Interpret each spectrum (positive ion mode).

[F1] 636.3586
103.039 (100) = C4H7O3+
217.122 (73) = C14H17O2+
261.148 (67) = C16H21O3+
305.174 (49) = C18H25O4+
349.200 (45) = C20H29O5+
87.044 (35) = C4H7O2+
279.159 (32) = C16H23O4+
175.096 (25) = C8H15O4+
131.070 (23) = C6H11O3+
147.065 (22) = C6H11O4+
133.086 (18)
235.116 (15)
601.320 (14) = C30H49O12+ loss of H2O + NH3
89.059 (13) = C4H9O2+
323.186 (13) = C18H27O5+
262.151 (12)
350.204 (12)
218.125 (11)
115.075 (10) = C6H11O2+
191.091 (10) = C8H15O5+
306.177 (10)
393.226 (9)
Likely formula C30H50O13 ([M+NH4]+, ion C30H54NO13+). Observed at 5.9 min.

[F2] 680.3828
103.039 (100) = C4H7O3+
217.122 (80) = C14H17O2+
261.148 (74) = C16H21O3+
349.200 (61) = C20H29O5+
305.174 (54) = C18H25O4+
87.044 (38) = C4H7O2+
279.159 (36) = C16H23O4+
133.086 (28)
147.065 (26) = C6H11O4+
131.070 (23) = C6H11O3+
323.186 (19) = C18H27O5+
175.096 (19) = C8H15O4+
89.059 (18) = C4H9O2+
191.091 (13) = C8H15O5+
235.116 (12) = C10H19O6+
165.091 (12) = C10H13O2+
645.345 (12) = C32H53O13+ loss of H2O + NH3
207.121 (9)
115.076 (9) = C6H11O2+
680.389 (9) = C32H58NO14+ (precursor)
393.229 (9)
219.124 (9)
Likely formula C32H54O14 ([M+NH4]+, ion C32H58NO14+). Observed at 6.0 min.

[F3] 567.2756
509.272 (100)
567.277 (94) = C27H44NaO11+ (precursor)
549.267 (54) = C27H42NaO10+ loss of H2O
510.275 (7)
491.261 (7)
550.270 (6)
Likely formula C27H44O11 ([M+Na]+, ion C27H44NaO11+). Observed at 6.2 min.
Chance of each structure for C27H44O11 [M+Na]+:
- CC12CCC(C3(O)OC(C(=O)O)C(O)C(O)C3O)CC1CCC1C2C(O)CC2(C)C1CCC2(O)C(O)CO 10%
- none of these 90%

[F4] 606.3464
103.039 (100) = C4H7O3+
275.164 (84) = C17H23O3+
231.138 (70) = C15H19O2+
319.190 (58) = C19H27O4+
363.216 (47)
571.310 (30) = C29H47O11+ loss of H2O + NH3
147.065 (23) = C6H11O4+
293.174 (22) = C17H25O4+
276.167 (21)
87.044 (21) = C4H7O2+
131.070 (18) = C6H11O3+
364.219 (17)
235.117 (16) = C10H19O6+
147.044 (16) = C9H7O2+
320.193 (16)
572.314 (15)
232.141 (15)
175.096 (14) = C8H15O4+
133.086 (14)
525.305 (12) = C28H45O9+ loss of CH7NO3
337.200 (12) = C19H29O5+
191.091 (11) = C8H15O5+
Likely formula C29H48O12 ([M+NH4]+, ion C29H52NO12+). Observed at 6.2 min.

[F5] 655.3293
597.323 (100)
655.329 (93) = C31H52NaO13+ (precursor)
637.319 (20) = C31H50NaO12+ loss of H2O
598.327 (12)
638.321 (4)
579.313 (3)
Likely formula C31H52O13 ([M+Na]+, ion C31H52NaO13+). Observed at 6.3 min.

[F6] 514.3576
131.070 (100) = C6H11O3+
103.075 (11) = C5H11O2+
59.050 (11) = C3H7O+
132.073 (9)
117.091 (7) = C6H13O2+
189.112 (5) = C9H17O4+
175.133 (3)
369.190 (2)
Likely formula C24H48O10 ([M+NH4]+, ion C24H52NO10+). Observed at 6.3 min.
Chance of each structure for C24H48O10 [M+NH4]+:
- CC(O)COC(C)COC(C)COC(C)COC(C)COC(C)COC(C)COC(C)C(=O)O (in silico) 13%
- CC(O)COC(C)COC(C)COC(C)COC(C)COC(C)COC(C)COCCC(=O)O 10%
- CC(O)COC(C)COC(C)COC(C)C(=O)OC(C)COC(C)COC(C)COC(C)CO 4%
- none of these 73%

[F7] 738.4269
103.039 (100) = C4H7O3+
275.164 (79) = C17H23O3+
231.138 (76) = C15H19O2+
319.190 (49) = C19H27O4+
363.216 (39) = C21H31O5+
133.086 (26)
147.065 (25) = C6H11O4+
293.174 (23) = C17H25O4+
147.044 (17) = C9H7O2+
87.044 (16) = C4H7O2+
89.059 (14) = C4H9O2+
337.201 (12) = C19H29O5+
235.117 (12) = C10H19O6+
276.167 (11)
232.141 (10)
191.091 (10) = C8H15O5+
131.070 (10) = C6H11O3+
703.386 (9) = C35H59O14+ loss of H2O + NH3
177.112 (9) = C8H17O4+
407.242 (9)
207.123 (9) = C9H19O5+
175.096 (8) = C8H15O4+
Likely formula C35H60O15 ([M+NH4]+, ion C35H64NO15+). Observed at 6.4 min.

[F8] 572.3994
131.070 (100) = C6H11O3+
59.049 (13) = C3H7O+
103.075 (10) = C5H11O2+
117.091 (8) = C6H13O2+
189.112 (6) = C9H17O4+
132.073 (5)
175.133 (4)
Likely formula C27H54O11 ([M+NH4]+, ion C27H58NO11+). Likely class: Organooxygen compounds. Observed at 7.0 min.
Chance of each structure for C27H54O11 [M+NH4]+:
- CC(O)COC(C)COC(C)COC(C)COC(C)COC(C)COC(C)COC(C)COC(C)C(=O)O (in silico) 21%
- CC(O)COC(C)COC(C)COC(C)C(=O)OC(C)COC(C)COC(C)COC(C)COC(C)CO 6%
- CC(O)COC(C)COC(C)COC(C)COC(C)COC(C)COC(C)COC(C)COCCC(=O)O 4%
- none of these 69%

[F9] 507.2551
489.246 (100) = C25H38NaO8+ loss of H2O
507.256 (74) = C25H40NaO9+ (precursor)
449.251 (27)
490.249 (14)
461.251 (5) = C24H38NaO7+ loss of CH2O2
351.142 (3)
505.335 (3)
450.253 (2)
Likely formula C25H40O9 ([M+Na]+, ion C25H40NaO9+). Observed at 7.1 min.

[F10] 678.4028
87.044 (100) = C4H7O2+
131.070 (68) = C6H11O3+
175.096 (65) = C8H15O4+
103.039 (63) = C4H7O3+
219.122 (26) = C10H19O5+
157.122 (25) = C9H17O2+
133.086 (24)
139.112 (23) = C9H15O+
321.205 (22) = C19H29O4+
183.138 (21) = C11H19O2+
89.059 (18) = C4H9O2+
147.065 (15) = C6H11O4+
643.368 (14) = C33H55O12+ loss of H2O + NH3
165.091 (11) = C10H13O2+
373.221 (9) = C19H33O7+
227.127 (9) = C12H19O4+
193.107 (8) = C8H17O5+
235.116 (8)
177.112 (7) = C8H17O4+
191.092 (7) = C8H15O5+
183.101 (7) = C10H15O3+
121.065 (6) = C8H9O+
Likely formula C33H56O13 ([M+NH4]+, ion C33H60NO13+). Observed at 7.3 min.

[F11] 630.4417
131.070 (100) = C6H11O3+
59.049 (13) = C3H7O+
103.075 (11) = C5H11O2+
117.091 (10) = C6H13O2+
189.112 (6) = C9H17O4+
132.073 (5)
175.133 (4)
Likely formula C30H60O12 ([M+NH4]+, ion C30H64NO12+). Observed at 7.5 min.
Chance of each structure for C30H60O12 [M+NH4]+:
- CC(O)COC(C)COC(C)COC(C)COC(C)COC(C)COC(C)COC(C)COC(C)COC(C)C(=O)O (in silico) 11%
- CC(O)COC(C)COC(C)COC(C)COC(C)COC(C)COC(C)COC(C)COC(C)COCCC(=O)O 4%
- none of these 85%

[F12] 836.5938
133.086 (100)
89.059 (42) = C4H9O2+
177.112 (10) = C8H17O4+
221.137 (6) = C10H21O5+
87.044 (5) = C4H7O2+
117.091 (4) = C6H13O2+
131.071 (4)
279.180 (3)
239.147 (3)
107.070 (3)
175.097 (2)
Likely formula C40H82O16 ([M+NH4]+, ion C40H86NO16+). Observed at 7.6 min.

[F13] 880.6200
133.086 (100)
89.059 (79) = C4H9O2+
177.112 (44) = C8H17O4+
87.044 (13) = C4H7O2+
117.091 (10) = C6H13O2+
131.070 (7) = C6H11O3+
175.096 (6) = C8H15O4+
129.091 (6) = C7H13O2+
283.176 (6) = C12H27O7+
323.208 (5)
743.766 (4)
573.865 (4)
710.268 (3)
721.737 (3)
856.808 (3)
604.816 (3)
213.811 (3)
817.663 (3)
157.118 (3)
107.070 (3)
235.876 (3)
Likely formula C42H86O17 ([M+NH4]+, ion C42H90NO17+). Likely class: Organooxygen compounds. Observed at 7.6 min.
Chance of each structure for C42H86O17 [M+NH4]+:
- CCCCCCCCCCOCCOCCOCCOCCOCCOCCOCCOCCOCCOCCOCCOCCOCCOCCOCCOCCO 30%
- none of these 70%

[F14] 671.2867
671.287 (100) = C30H48NaO15+ (precursor)
481.204 (33)
381.151 (32) = C17H26NaO8+
395.167 (30) = C18H28NaO8+
399.162 (29) = C17H28NaO9+
295.115 (19) = C13H20NaO6+
485.198 (19) = C21H34NaO11+
567.241 (19)
669.412 (16)
385.147 (14) = C16H26NaO9+
313.125 (11) = C13H22NaO7+
482.207 (9)
299.110 (8) = C12H20NaO7+
309.131 (8) = C14H22NaO6+
571.237 (8)
585.250 (7)
499.215 (6)
400.165 (6)
467.186 (6) = C21H32NaO10+
396.170 (6)
382.154 (6)
568.244 (5)
Likely formula C30H48O15 ([M+Na]+, ion C30H48NaO15+). Observed at 7.8 min.

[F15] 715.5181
117.091 (100) = C6H13O2+
59.049 (77) = C3H7O+
175.133 (30) = C9H19O3+
115.075 (15) = C6H11O2+
233.174 (9) = C12H25O4+
118.094 (7)
99.080 (6) = C6H11O+
57.033 (4) = C3H5O+
101.096 (4)
60.052 (4)
176.136 (3)
135.102 (3)
157.122 (2)
C36H74O13, seen as [M+H]+; assigned to PPG (12), CC(O)COC(C)COC(C)COC(C)COC(C)COC(C)COC(C)COC(C)COC(C)COC(C)COC(C)COC(C)CO. Observed at 8.6 min.
Chance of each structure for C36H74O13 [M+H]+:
- PPG (12), CC(O)COC(C)COC(C)COC(C)COC(C)COC(C)COC(C)COC(C)COC(C)COC(C)COC(C)COC(C)CO 94%
- none of these 6%

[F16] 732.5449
117.091 (100) = C6H13O2+
59.049 (59) = C3H7O+
175.133 (36) = C9H19O3+
233.174 (19) = C12H25O4+
115.075 (18) = C6H11O2+
220.080 (10) = C8H14NO6+
57.034 (6) = C3H5O+
730.443 (6)
135.102 (5) = C6H15O3+
291.214 (5)
157.121 (4) = C9H17O2+
99.080 (3)
456.068 (3)
500.310 (3)
340.285 (3)
73.099 (3)
325.307 (3)
C36H74O13, seen as [M+NH4]+; assigned to PPG (12), CC(O)COC(C)COC(C)COC(C)COC(C)COC(C)COC(C)COC(C)COC(C)COC(C)COC(C)COC(C)CO. Likely class: Organooxygen compounds. Observed at 8.7 min.
Chance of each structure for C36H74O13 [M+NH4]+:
- PPG (12), CC(O)COC(C)COC(C)COC(C)COC(C)COC(C)COC(C)COC(C)COC(C)COC(C)COC(C)COC(C)CO 92%
- none of these 8%

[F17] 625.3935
625.391 (100) = C32H58NaO10+ (precursor)
553.297 (9) = C27H46NaO10+ loss of C5H12
513.266 (8) = C24H42NaO10+
375.199 (4)
419.224 (2) = C18H36NaO9+
287.147 (2) = C12H24NaO6+
391.194 (2)
567.316 (2) = C28H48NaO10+ loss of C4H10
623.362 (2)
565.379 (1)
271.152 (1) = C12H24NaO5+
505.312 (1) = C27H46NaO7+
243.119 (1) = C10H20NaO5+
347.169 (1) = C16H27O8+
331.172 (1) = C14H28NaO7+
605.341 (1)
199.095 (1) = C8H16NaO4+
215.089 (1) = C8H16NaO5+
315.175 (1) = C23H23O+
303.141 (1) = C12H24NaO7+
541.003 (1)
Likely formula C32H58O10 ([M+Na]+, ion C32H58NaO10+). Observed at 9.1 min.
Chance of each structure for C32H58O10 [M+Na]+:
- Igepal CA, CC(C)(C)CC(C)(C)c1ccc(OCCOCCOCCOCCOCCOCCOCCOCCOCCO)cc1 47%
- none of these 53%

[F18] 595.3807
595.381 (100) = C31H56NaO9+ (precursor)
469.240 (9) = C22H38NaO9+
331.172 (7) = C14H28NaO7+
509.272 (6) = C25H42NaO9+ loss of C6H14
243.120 (4) = C10H20NaO5+
347.167 (3) = C14H28NaO8+
287.146 (2) = C12H24NaO6+
271.151 (2) = C12H24NaO5+
523.287 (2) = C26H44NaO9+ loss of C5H12
375.198 (2) = C16H32NaO8+
199.094 (2) = C8H16NaO4+
315.178 (2) = C14H28NaO6+
303.141 (1) = C12H24NaO7+
215.089 (1) = C8H16NaO5+
259.115 (1) = C10H20NaO6+
510.277 (1)
257.136 (1) = C11H22NaO5+
227.125 (1) = C10H20NaO4+
470.247 (1)
542.269 (1)
Likely formula C31H56O9 ([M+Na]+, ion C31H56NaO9+). Likely class: Benzene and substituted derivatives. Observed at 9.2 min.
Chance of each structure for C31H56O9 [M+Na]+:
- CCCCCCC(C)(C)c1ccc(OCCOCCOCCOCCOCCOCCOCCOCCO)cc1 24%
- CCC(C)(C)CC(C)(C)c1ccc(OCCOCCOCCOCCOCCOCCOCCOCCO)cc1 (in silico) 4%
- CCC(C)CCC(CC)c1ccc(OCCOCCOCCOCCOCCOCCOCCOCCO)cc1 3%
- none of these 69%

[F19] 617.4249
133.086 (100)
291.231 (84) = C19H31O2+
89.059 (78)
247.205 (58) = C17H27O+
165.091 (28) = C10H13O2+
121.065 (18) = C8H9O+
71.085 (18)
177.112 (17) = C8H17O4+
87.044 (14)
85.101 (14)
147.080 (13) = C10H11O+
131.070 (11)
209.118 (11)
107.070 (7)
273.220 (6) = C19H29O+
191.106 (5)
149.096 (5) = C10H13O+
335.256 (5)
193.121 (5)
57.070 (4)
130.086 (4)
119.023 (4)
Tentative: Nonoxynol-9 (C33H60O10, [M+H]+), CCCCCCCCCc1ccc(OCCOCCOCCOCCOCCOCCOCCOCCOCCO)cc1, or a close isomer. Observed at 9.2 min.

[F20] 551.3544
551.355 (100) = C29H52NaO8+ (precursor)
465.245 (30) = C23H38NaO8+ loss of C6H14
425.214 (18) = C20H34NaO8+
287.146 (8) = C12H24NaO6+
466.249 (4)
199.094 (4) = C8H16NaO4+
271.151 (3) = C12H24NaO5+
479.261 (3) = C24H40NaO8+ loss of C5H12
303.141 (3) = C12H24NaO7+
331.173 (3) = C14H28NaO7+
426.217 (2)
215.089 (2) = C8H16NaO5+
243.120 (1) = C10H20NaO5+
227.125 (1)
259.115 (1)
171.063 (1)
480.265 (1)
Likely formula C29H52O8 ([M+Na]+, ion C29H52NaO8+). Likely class: Benzene and substituted derivatives. Observed at 9.2 min.
Chance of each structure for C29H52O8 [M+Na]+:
- CCCCCCC(C)(C)c1ccc(OCCOCCOCCOCCOCCOCCOCCO)cc1 30%
- CCC(C)(C)CC(C)(C)c1ccc(OCCOCCOCCOCCOCCOCCOCCO)cc1 (in silico) 6%
- none of these 64%

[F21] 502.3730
133.086 (100)
359.206 (94) = C18H31O7+
291.232 (90)
165.090 (82) = C10H13O2+
89.059 (64)
177.112 (38)
209.117 (37) = C12H17O3+
485.347 (25) = C27H49O7+ loss of NH3
247.206 (25) = C17H27O+
121.065 (24) = C8H9O+
271.156 (20) = C17H21NO2+•
85.101 (20) = C6H13+
71.086 (16) = C5H11+
303.714 (10)
474.523 (9)
272.153 (9)
107.070 (9) = C4H11O3+
467.039 (8)
199.192 (8)
461.495 (8)
138.107 (8)
63.012 (7)
The ion is C27H52NO7+. Observed at 9.3 min.

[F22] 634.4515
133.086 (100)
291.231 (73) = C19H31O2+ (*CCOCCOc1ccc(CCCCCCCCC)cc1)
89.059 (72) = C4H9O2+ (*CCOCCO)
177.112 (34) = C8H17O4+ (*CCOCCOCCOCCO)
165.091 (28) = C10H13O2+
247.205 (17) = C17H27O+ (*CCOc1ccc(CCCCCCCCC)cc1)
149.096 (16) = C10H13O+
209.117 (15) = C12H17O3+
87.044 (15) = C4H7O2+
121.065 (14) = C8H9O+
71.085 (10) = C5H11+ (*CCCCC)
85.101 (10) = C6H13+ (*CCCCCC)
163.112 (10) = C11H15O+
131.070 (10) = C6H11O3+
335.256 (9)
147.080 (9) = C10H11O+
135.080 (7) = C9H11O+
107.070 (6) = C4H11O3+ (*OCCOCCO)
191.106 (6) = C12H15O2+
292.234 (6)
193.122 (5) = C12H17O2+
273.220 (5) = C19H29O+
[M+NH4]+, C33H60O10, CCCCCCCCCc1ccc(OCCOCCOCCOCCOCCOCCOCCOCCOCCO)cc1, Nonoxynol-9 [level 2]. Observed at 9.3 min.

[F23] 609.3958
609.397 (100) = C32H58NaO9+ (precursor)
469.241 (8) = C22H38NaO9+
509.272 (8) = C25H42NaO9+
331.173 (4) = C14H28NaO7+
243.120 (2) = C10H20NaO5+
347.167 (2) = C14H28NaO8+
271.152 (1) = C12H24NaO5+
375.199 (1)
287.147 (1) = C12H24NaO6+
199.094 (1) = C8H16NaO4+
303.141 (1) = C12H24NaO7+
523.289 (1) = C26H44NaO9+ loss of C6H14
510.275 (1)
259.115 (1) = C10H20NaO6+
315.178 (1) = C14H28NaO6+
470.244 (1)
257.137 (1) = C11H22NaO5+
Likely formula C32H58O9 ([M+Na]+, ion C32H58NaO9+). Another ion of the same compound would help confirm this. Observed at 9.3 min.

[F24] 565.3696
565.371 (100) = C30H54NaO8+ (precursor)
425.214 (12) = C20H34NaO8+
465.246 (9) = C23H38NaO8+
287.146 (6) = C12H24NaO6+
271.151 (3) = C12H24NaO5+
199.094 (3) = C8H16NaO4+
303.141 (2) = C12H24NaO7+
331.173 (2) = C14H28NaO7+
243.120 (1) = C10H20NaO5+
215.089 (1) = C8H16NaO5+
466.250 (1)
426.218 (1)
479.262 (1) = C24H40NaO8+ loss of C6H14
227.125 (1) = C10H20NaO4+
259.115 (1) = C10H20NaO6+
171.063 (1) = C6H12NaO4+
Likely formula C30H54O8 ([M+Na]+, ion C30H54NaO8+). Another ion of the same compound would help confirm this. Observed at 9.4 min.

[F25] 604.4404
133.086 (100)
305.247 (76) = C20H33O2+
89.060 (60)
177.112 (34)
165.091 (28) = C10H13O2+
377.270 (26)
209.118 (24) = C12H17O3+
261.221 (23) = C18H29O+
447.258 (17) = C22H39O9+
349.273 (15)
87.044 (14) = C4H7O2+
121.064 (14) = C8H9O+
287.235 (11) = C20H31O+
85.101 (11) = C6H13+
303.231 (10) = C20H31O2+
71.085 (9) = C5H11+
587.410 (9)
221.137 (8)
574.839 (7)
602.500 (6)
151.111 (6) = C10H15O+
321.242 (6) = C20H33O3+
Likely formula C32H58O9 ([M+NH4]+, ion C32H62NO9+). Observed at 9.4 min.
Chance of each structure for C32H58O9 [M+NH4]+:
- CCCCCCCCCCc1ccc(OCCOCCOCCOCCOCCOCCOCCOCCO)cc1 (in silico) 14%
- none of these 86%

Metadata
Organism or sample type: Ostreopsis
MS platform: LTQ Orbitrap Elite
Study design: Non-targeted LC-MS/MS of the exometabolome of an Ostreopsis dinoflagellate culture. Supernatant was extracted on PPL cartridges at pH 2 and pH 8 and compared with blanks and a palytoxin standard.
Extract: PPL solid phase extraction at pH 8
Material: culture supernatant
Method: HCD 25 fragmentation
Project: Non-targted LC-MS/MS of Ostreopsis exometabolome from culture PPL extracts and PLTX standard
